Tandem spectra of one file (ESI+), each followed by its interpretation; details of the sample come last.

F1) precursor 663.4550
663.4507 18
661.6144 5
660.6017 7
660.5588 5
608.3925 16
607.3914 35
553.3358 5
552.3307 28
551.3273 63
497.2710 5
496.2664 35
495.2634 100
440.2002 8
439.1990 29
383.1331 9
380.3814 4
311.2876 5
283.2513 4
[M+H]+, C42H63O4P, CC(C)(C)c1ccc(OP(=O)(Oc2ccc(C(C)(C)C)cc2C(C)(C)C)Oc2ccc(C(C)(C)C)cc2C(C)(C)C)c(C(C)(C)C)c1, Tris(2,4-di-tert-butylphenyl)phosphate [level 2] Isomers are not excluded. Belongs to Organic acids and derivatives > Organic phosphoric acids and derivatives. Elutes at 482 s.

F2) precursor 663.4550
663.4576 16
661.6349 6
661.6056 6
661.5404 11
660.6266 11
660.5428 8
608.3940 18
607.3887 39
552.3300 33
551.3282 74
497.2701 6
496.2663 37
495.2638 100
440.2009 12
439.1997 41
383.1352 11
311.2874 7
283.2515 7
Tris(2,4-di-tert-butylphenyl)phosphate, C42H63O4P, [M+H]+, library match (level 2). SMILES CC(C)(C)c1ccc(OP(=O)(Oc2ccc(C(C)(C)C)cc2C(C)(C)C)Oc2ccc(C(C)(C)C)cc2C(C)(C)C)c(C(C)(C)C)c1 Isomers are not excluded. (Organic acids and derivatives > Organic phosphoric acids and derivatives). Elutes at 480 s.

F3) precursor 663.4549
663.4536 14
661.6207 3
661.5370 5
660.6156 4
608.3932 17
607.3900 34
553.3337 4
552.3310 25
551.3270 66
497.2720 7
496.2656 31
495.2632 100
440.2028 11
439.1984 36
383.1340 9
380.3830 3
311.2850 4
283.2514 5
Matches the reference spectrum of Tris(2,4-di-tert-butylphenyl)phosphate. Formula C42H63O4P, ion [M+H]+, structure CC(C)(C)c1ccc(OP(=O)(Oc2ccc(C(C)(C)C)cc2C(C)(C)C)Oc2ccc(C(C)(C)C)cc2C(C)(C)C)c(C(C)(C)C)c1. (Organic phosphoric acids and derivatives). Elutes at 483 s.

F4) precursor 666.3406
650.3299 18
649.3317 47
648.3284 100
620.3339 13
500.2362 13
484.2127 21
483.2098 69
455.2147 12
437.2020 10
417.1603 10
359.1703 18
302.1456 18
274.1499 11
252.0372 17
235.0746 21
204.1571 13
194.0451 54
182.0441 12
Best formula C34H44FN7O6 as [M+H]+; not identified further. Elutes at 266 s.

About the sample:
Source: Moorena bouillonii
Instrument: impact HD
Setting: Guam
Material: cyanobacterial biomass
Extract: dichloromethane-methanol (2:1)
Latitude and longitude as deposited: 13.44 N, 144.64 E
Shrimp association: nonshrimp
Project: Moorena bouillonii extracts
MassIVE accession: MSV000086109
